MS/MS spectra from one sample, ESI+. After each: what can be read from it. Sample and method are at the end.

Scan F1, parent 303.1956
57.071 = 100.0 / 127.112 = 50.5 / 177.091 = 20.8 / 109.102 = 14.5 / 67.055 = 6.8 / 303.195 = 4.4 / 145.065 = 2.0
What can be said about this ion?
The ion is C19H27O3+. Retention 5.8 min.
Peak assignments: 57.071 = C4H9+; 67.055 = C5H7+; 109.102 = C8H13+; 127.112 = C8H15O+; 177.091 = C11H13O2+; 303.195 = C19H27O3+ precursor

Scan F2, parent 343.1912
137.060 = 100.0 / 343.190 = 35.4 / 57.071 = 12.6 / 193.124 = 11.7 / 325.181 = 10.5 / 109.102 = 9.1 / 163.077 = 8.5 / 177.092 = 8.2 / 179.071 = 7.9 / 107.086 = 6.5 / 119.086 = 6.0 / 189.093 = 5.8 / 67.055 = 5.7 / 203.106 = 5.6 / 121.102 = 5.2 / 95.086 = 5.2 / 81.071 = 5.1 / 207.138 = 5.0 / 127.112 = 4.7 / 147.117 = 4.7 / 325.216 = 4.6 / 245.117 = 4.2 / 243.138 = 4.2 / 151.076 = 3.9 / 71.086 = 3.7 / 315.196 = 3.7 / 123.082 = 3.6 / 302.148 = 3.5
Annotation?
The ion is C21H27O4+. Retention 5.8 min.
Peak assignments: 57.071 = C4H9+; 67.055 = C5H7+; 81.071 = C6H9+; 95.086 = C7H11+; 107.086 = C8H11+; 109.102 = C8H13+; 119.086 = C9H11+; 121.102 = C9H13+; 127.112 = C8H15O+; 147.117 = C11H15+; 163.077 = C10H11O2+; 177.092 = C11H13O2+; 179.071 = C10H11O3+; 203.106 = C13H15O2+; 207.138 = C13H19O2+; 243.138 = C16H19O2+; 245.117 = C15H17O3+ (loss of C6H10O); 325.181 = C21H25O3+ (loss of H2O); 343.190 = C21H27O4+ precursor

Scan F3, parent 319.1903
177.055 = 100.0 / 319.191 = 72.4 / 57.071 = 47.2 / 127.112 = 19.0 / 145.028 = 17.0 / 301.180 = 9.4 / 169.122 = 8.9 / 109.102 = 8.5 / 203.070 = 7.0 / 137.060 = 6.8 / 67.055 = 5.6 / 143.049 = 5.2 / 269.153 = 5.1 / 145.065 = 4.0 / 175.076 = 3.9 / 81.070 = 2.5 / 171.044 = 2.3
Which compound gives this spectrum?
Likely formula C19H26O4 ([M+H]+, ion C19H27O4+). Retention 5.9 min.
Chance of each structure for C19H26O4 [M+H]+: CCCCCCCC(O)=CC(=O)C=Cc1ccc(O)c(OC)c1 0.44; something else 0.56
Peak assignments: 57.071 = C4H9+; 67.055 = C5H7+; 109.102 = C8H13+; 127.112 = C8H15O+; 143.049 = C10H7O+; 145.028 = C9H5O2+; 169.122 = C10H17O2+; 177.055 = C10H9O3+; 203.070 = C12H11O3+; 269.153 = C18H21O2+ (loss of CH6O2); 301.180 = C19H25O3+ (loss of H2O); 319.191 = C19H27O4+ precursor

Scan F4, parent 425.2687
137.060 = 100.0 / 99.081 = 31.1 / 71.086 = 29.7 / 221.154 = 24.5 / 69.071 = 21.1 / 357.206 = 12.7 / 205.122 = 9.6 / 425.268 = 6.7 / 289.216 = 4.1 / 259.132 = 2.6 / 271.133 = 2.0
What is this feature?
Ion formula probably C27H37O4+. Retention 5.8 min.
Peak assignments: 69.071 = C5H9+; 71.086 = C5H11+; 99.081 = C6H11O+; 205.122 = C13H17O2+; 221.154 = C14H21O2+; 289.216 = C19H29O2+; 357.206 = C22H29O4+ (loss of C5H8); 425.268 = C27H37O4+ precursor

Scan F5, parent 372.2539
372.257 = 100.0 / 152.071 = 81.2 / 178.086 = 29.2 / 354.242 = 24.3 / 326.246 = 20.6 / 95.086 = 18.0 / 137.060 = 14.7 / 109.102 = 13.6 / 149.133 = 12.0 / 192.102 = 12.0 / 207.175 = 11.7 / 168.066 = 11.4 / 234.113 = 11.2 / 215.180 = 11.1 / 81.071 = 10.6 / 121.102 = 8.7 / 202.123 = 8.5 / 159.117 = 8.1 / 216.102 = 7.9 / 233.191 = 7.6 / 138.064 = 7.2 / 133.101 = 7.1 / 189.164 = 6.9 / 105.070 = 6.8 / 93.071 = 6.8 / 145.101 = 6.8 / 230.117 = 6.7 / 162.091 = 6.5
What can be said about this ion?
Not annotated. Retention 5.8 min.

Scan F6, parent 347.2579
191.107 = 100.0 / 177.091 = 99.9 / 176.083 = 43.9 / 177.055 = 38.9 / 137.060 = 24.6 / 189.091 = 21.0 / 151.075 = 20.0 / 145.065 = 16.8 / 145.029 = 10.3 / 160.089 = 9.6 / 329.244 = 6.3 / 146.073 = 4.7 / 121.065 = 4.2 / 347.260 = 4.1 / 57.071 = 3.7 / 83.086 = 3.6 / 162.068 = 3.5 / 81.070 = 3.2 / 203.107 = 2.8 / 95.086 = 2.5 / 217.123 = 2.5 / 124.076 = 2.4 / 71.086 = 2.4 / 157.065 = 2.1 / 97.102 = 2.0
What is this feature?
The ion is C22H35O3+. Retention 5.8 min.
Peak assignments: 121.065 = C8H9O+; 145.029 = C9H5O2+; 145.065 = C10H9O+; 151.075 = C9H11O2+; 176.083 = C11H12O2+•; 177.055 = C10H9O3+; 177.091 = C11H13O2+; 189.091 = C12H13O2+; 191.107 = C12H15O2+; 347.260 = C22H35O3+ precursor

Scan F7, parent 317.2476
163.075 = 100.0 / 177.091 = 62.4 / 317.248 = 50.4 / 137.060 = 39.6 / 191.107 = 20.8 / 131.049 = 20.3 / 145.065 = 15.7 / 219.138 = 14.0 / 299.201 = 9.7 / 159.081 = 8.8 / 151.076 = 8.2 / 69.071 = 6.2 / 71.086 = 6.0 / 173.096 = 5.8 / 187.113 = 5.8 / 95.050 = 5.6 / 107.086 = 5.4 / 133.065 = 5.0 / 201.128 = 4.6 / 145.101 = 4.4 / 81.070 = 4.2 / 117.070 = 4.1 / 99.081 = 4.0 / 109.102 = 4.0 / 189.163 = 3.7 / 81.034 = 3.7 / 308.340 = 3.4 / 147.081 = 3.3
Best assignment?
The ion is C21H33O2+. Retention 5.8 min.
Peak assignments: 69.071 = C5H9+; 71.086 = C5H11+; 81.070 = C6H9+; 95.050 = C6H7O+; 99.081 = C6H11O+; 107.086 = C8H11+; 117.070 = C9H9+; 131.049 = C9H7O+; 133.065 = C9H9O+; 145.065 = C10H9O+; 145.101 = C11H13+; 151.076 = C9H11O2+; 159.081 = C11H11O+; 163.075 = C10H11O2+; 173.096 = C12H13O+; 177.091 = C11H13O2+; 187.113 = C13H15O+; 191.107 = C12H15O2+; 201.128 = C14H17O+; 219.138 = C14H19O2+ (loss of C7H14); 317.248 = C21H33O2+ precursor

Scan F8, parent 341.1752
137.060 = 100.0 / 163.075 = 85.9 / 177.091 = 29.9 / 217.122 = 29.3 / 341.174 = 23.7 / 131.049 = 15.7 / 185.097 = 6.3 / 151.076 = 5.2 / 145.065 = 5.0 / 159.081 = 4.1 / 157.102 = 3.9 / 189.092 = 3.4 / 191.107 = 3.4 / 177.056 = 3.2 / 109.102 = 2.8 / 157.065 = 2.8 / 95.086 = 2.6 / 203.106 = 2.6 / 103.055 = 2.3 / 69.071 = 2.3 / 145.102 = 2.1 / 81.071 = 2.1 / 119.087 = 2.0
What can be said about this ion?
The ion is C21H25O4+. Retention 5.9 min.
Chance of each structure: COc1cc(CCC=CC(O)CCc2ccc(O)c(OC)c2)ccc1O as [M+H-H2O]+ 0.13; Octahydrocurcumin, COc1cc(CCC(O)CC(O)CCc2ccc(O)c(OC)c2)ccc1O as [M+H-2H2O]+ 0.08; COc1cc(C=CCCCC=Cc2ccc(O)c(OC)c2)ccc1O as [M+H]+ 0.03; something else 0.76
Peak assignments: 131.049 = C9H7O+; 145.065 = C10H9O+; 151.076 = C9H11O2+; 159.081 = C11H11O+; 163.075 = C10H11O2+; 177.091 = C11H13O2+; 185.097 = C13H13O+; 217.122 = C14H17O2+; 341.174 = C21H25O4+ precursor

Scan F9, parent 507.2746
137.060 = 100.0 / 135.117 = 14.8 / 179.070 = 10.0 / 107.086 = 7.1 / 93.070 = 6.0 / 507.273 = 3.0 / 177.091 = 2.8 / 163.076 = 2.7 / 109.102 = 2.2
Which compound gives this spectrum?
Precursor ion composition C31H39O6+; no structure assigned. Retention 5.9 min.
Peak assignments: 93.070 = C7H9+; 107.086 = C8H11+; 135.117 = C10H15+; 179.070 = C10H11O3+; 507.273 = C31H39O6+ precursor

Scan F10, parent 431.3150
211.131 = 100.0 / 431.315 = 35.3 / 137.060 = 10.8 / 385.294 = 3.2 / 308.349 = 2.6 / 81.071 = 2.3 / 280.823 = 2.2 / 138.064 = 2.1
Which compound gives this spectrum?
Unassigned. Retention 5.8 min.

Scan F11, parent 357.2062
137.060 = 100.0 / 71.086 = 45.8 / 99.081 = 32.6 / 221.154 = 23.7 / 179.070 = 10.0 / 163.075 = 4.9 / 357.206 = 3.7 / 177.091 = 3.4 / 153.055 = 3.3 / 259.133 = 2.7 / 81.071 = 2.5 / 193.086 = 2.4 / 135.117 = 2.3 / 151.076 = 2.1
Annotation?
The ion is C22H29O4+. Retention 5.8 min.
Peak assignments: 71.086 = C5H11+; 99.081 = C6H11O+; 163.075 = C10H11O2+; 179.070 = C10H11O3+; 221.154 = C14H21O2+; 357.206 = C22H29O4+ precursor

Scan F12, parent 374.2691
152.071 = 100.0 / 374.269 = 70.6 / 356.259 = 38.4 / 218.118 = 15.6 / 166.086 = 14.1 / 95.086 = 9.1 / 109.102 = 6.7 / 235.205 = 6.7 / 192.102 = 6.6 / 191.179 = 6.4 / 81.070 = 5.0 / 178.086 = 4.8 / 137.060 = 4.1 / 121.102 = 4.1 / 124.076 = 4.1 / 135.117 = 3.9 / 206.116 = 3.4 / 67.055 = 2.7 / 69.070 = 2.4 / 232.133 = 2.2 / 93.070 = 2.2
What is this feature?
Likely formula C23H35NO3 ([M+H]+, ion C23H36NO3+). Retention 5.9 min.
Peak assignments: 81.070 = C6H9+; 95.086 = C7H11+; 109.102 = C8H13+; 121.102 = C9H13+; 124.076 = C7H10NO+; 152.071 = C8H10NO2+; 166.086 = C9H12NO2+; 178.086 = C10H12NO2+; 191.179 = C14H23+; 192.102 = C11H14NO2+; 218.118 = C13H16NO2+; 356.259 = C23H34NO2+ (loss of H2O); 374.269 = C23H36NO3+ precursor

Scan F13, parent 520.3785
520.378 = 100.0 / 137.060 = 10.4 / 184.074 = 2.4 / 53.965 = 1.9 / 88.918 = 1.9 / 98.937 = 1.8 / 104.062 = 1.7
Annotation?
No confident match or formula. Retention 5.8 min.

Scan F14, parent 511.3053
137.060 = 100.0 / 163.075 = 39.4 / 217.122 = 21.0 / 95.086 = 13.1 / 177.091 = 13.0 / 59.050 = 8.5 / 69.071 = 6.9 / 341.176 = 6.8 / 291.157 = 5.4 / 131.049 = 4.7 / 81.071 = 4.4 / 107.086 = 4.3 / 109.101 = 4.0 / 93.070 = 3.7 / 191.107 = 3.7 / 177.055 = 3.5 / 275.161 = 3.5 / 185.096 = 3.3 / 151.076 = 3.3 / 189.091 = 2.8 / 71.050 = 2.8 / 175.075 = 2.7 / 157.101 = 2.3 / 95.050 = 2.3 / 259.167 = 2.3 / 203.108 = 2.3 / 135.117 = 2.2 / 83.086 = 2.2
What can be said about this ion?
The ion is C31H43O6+. Class: Diarylheptanoids. Retention 5.9 min.
Peak assignments: 59.050 = C3H7O+; 69.071 = C5H9+; 81.071 = C6H9+; 95.086 = C7H11+; 107.086 = C8H11+; 131.049 = C9H7O+; 163.075 = C10H11O2+; 177.091 = C11H13O2+; 217.122 = C14H17O2+; 341.176 = C21H25O4+

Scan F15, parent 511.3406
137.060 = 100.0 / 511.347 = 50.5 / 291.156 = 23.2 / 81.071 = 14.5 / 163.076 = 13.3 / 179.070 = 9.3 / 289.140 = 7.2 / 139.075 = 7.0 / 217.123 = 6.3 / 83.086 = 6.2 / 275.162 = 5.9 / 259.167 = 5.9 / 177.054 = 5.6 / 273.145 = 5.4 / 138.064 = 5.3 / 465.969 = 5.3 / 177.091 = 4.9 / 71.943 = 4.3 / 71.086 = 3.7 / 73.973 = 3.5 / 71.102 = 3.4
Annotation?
Unassigned. Retention 5.8 min.

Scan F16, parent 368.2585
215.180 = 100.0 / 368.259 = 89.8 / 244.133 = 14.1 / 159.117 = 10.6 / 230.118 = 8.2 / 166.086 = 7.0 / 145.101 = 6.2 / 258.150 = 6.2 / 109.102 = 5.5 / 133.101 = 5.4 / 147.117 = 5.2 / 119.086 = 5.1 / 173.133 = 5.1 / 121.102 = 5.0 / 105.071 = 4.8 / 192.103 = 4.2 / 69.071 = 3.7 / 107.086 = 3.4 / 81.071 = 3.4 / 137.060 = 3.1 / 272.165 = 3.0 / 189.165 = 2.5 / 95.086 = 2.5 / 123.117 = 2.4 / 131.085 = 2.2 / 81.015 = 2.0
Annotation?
The ion is C24H34NO2+. Retention 5.9 min.
Peak assignments: 105.071 = C8H9+; 109.102 = C8H13+; 119.086 = C9H11+; 121.102 = C9H13+; 133.101 = C10H13+; 145.101 = C11H13+; 147.117 = C11H15+; 159.117 = C12H15+; 166.086 = C9H12NO2+; 173.133 = C13H17+; 192.103 = C11H14NO2+; 215.180 = C16H23+; 230.118 = C14H16NO2+; 258.150 = C16H20NO2+; 368.259 = C24H34NO2+ precursor

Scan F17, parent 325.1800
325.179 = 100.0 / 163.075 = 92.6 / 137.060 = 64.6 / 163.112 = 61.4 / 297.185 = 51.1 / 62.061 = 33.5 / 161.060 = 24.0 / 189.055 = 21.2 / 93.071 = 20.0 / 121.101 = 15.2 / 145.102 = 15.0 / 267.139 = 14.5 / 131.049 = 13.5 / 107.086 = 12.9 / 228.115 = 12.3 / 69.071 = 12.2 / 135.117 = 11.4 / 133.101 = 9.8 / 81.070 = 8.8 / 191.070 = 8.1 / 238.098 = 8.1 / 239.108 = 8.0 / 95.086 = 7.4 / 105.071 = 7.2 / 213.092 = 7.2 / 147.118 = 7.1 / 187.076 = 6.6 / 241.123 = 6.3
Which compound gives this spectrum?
The ion is C21H25O3+. Retention 5.8 min.
Peak assignments: 69.071 = C5H9+; 81.070 = C6H9+; 93.071 = C7H9+; 95.086 = C7H11+; 105.071 = C8H9+; 107.086 = C8H11+; 121.101 = C9H13+; 131.049 = C9H7O+; 133.101 = C10H13+; 135.117 = C10H15+; 145.102 = C11H13+; 147.118 = C11H15+; 161.060 = C10H9O2+; 163.075 = C10H11O2+; 163.112 = C11H15O+; 187.076 = C12H11O2+; 189.055 = C11H9O3+; 191.070 = C11H11O3+; 213.092 = C14H13O2+; 228.115 = C15H16O2+•; 239.108 = C16H15O2+ (loss of C5H10O); 241.123 = C16H17O2+ (loss of C5H8O); 267.139 = C18H19O2+ (loss of C3H6O); 297.185 = C20H25O2+ (loss of CO); 325.179 = C21H25O3+ precursor

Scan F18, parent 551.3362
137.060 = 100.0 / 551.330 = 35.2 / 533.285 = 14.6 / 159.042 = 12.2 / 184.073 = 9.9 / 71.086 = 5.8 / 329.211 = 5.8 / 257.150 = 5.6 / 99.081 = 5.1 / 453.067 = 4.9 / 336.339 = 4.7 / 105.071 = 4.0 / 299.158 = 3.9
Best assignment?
No confident match or formula. Retention 5.8 min.

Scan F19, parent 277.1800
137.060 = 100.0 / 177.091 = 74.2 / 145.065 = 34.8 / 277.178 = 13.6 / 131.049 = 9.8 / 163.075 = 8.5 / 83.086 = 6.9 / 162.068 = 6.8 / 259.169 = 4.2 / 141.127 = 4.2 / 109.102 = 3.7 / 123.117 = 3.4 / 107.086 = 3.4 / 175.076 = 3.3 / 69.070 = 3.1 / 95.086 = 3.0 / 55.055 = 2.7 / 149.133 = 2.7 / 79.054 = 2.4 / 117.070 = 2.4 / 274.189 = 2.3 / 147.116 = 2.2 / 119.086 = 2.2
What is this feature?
C17H26O4, seen as [M+H-H2O]+. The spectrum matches 6-Gingerol, CCCCCC(O)CC(=O)CCc1ccc(O)c(OC)c1 (MSI level 2). Belongs to Phenols. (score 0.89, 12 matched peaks). Retention 5.9 min.
Peak assignments: 55.055 = C4H7+; 83.086 = C6H11+; 117.070 = C9H9+; 123.117 = C9H15+; 131.049 = C9H7O+; 141.127 = C9H17O+; 145.065 = C10H9O+; 163.075 = C10H11O2+; 175.076 = C11H11O2+; 177.091 = C11H13O2+; 277.178 = C17H25O3+ precursor

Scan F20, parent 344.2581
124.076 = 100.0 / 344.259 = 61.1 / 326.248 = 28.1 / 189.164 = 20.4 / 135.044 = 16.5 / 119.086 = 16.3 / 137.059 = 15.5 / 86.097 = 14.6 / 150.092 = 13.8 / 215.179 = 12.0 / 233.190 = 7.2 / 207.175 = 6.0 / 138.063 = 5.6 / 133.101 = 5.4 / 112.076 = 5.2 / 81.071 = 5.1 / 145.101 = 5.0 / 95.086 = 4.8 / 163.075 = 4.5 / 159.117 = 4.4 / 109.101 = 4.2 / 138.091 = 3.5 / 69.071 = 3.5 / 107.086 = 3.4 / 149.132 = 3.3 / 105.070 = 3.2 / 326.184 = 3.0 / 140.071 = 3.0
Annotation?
The ion is C22H34NO2+. Retention 5.7 min.
Peak assignments: 81.071 = C6H9+; 86.097 = C5H12N+; 95.086 = C7H11+; 109.101 = C8H13+; 112.076 = C6H10NO+; 119.086 = C9H11+; 124.076 = C7H10NO+; 133.101 = C10H13+; 135.044 = C8H7O2+; 145.101 = C11H13+; 150.092 = C9H12NO+; 159.117 = C12H15+; 163.075 = C10H11O2+; 189.164 = C14H21+; 207.175 = C14H23O+; 215.179 = C16H23+; 233.190 = C16H25O+; 326.248 = C22H32NO+ (loss of H2O); 344.259 = C22H34NO2+ precursor

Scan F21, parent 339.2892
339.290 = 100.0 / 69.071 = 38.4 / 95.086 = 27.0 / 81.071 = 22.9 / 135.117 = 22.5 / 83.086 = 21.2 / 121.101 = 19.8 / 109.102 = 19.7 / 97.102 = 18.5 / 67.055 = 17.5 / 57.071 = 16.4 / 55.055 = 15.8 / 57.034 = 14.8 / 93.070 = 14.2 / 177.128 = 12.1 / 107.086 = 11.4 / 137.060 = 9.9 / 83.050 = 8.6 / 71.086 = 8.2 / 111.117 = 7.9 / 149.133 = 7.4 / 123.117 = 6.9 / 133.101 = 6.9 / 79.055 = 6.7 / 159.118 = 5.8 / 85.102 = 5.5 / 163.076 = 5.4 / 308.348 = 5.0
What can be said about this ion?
Likely formula C21H40O4 ([M+H-H2O]+, ion C21H39O3+). Retention 5.7 min.
Peak assignments: 55.055 = C4H7+; 57.034 = C3H5O+; 57.071 = C4H9+; 67.055 = C5H7+; 69.071 = C5H9+; 71.086 = C5H11+; 79.055 = C6H7+; 81.071 = C6H9+; 83.050 = C5H7O+; 83.086 = C6H11+; 85.102 = C6H13+; 93.070 = C7H9+; 95.086 = C7H11+; 97.102 = C7H13+; 107.086 = C8H11+; 109.102 = C8H13+; 111.117 = C8H15+; 121.101 = C9H13+; 123.117 = C9H15+; 133.101 = C10H13+; 135.117 = C10H15+; 149.133 = C11H17+; 159.118 = C12H15+; 177.128 = C12H17O+; 339.290 = C21H39O3+ precursor

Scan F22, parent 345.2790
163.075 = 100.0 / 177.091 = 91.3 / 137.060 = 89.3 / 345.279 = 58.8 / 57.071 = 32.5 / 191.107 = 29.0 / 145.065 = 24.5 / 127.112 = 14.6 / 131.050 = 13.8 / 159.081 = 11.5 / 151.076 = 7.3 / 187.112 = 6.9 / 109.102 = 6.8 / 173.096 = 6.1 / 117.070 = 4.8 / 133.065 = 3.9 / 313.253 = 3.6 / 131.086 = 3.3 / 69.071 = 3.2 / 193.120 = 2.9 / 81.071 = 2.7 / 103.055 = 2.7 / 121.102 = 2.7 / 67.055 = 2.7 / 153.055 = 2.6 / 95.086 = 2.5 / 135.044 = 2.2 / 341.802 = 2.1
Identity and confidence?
The ion is C23H37O2+. Retention 5.8 min.
Peak assignments: 57.071 = C4H9+; 109.102 = C8H13+; 117.070 = C9H9+; 127.112 = C8H15O+; 131.050 = C9H7O+; 145.065 = C10H9O+; 151.076 = C9H11O2+; 159.081 = C11H11O+; 163.075 = C10H11O2+; 173.096 = C12H13O+; 177.091 = C11H13O2+; 187.112 = C13H15O+; 191.107 = C12H15O2+; 345.279 = C23H37O2+ precursor

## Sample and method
Species named by the depositors: Homo sapiens
Acquired on: Q Exactive
This injection: method: C18 reverse phase, ESI positive, Q Exactive; extract: methanol-water (1:1); material: food: ginger
Data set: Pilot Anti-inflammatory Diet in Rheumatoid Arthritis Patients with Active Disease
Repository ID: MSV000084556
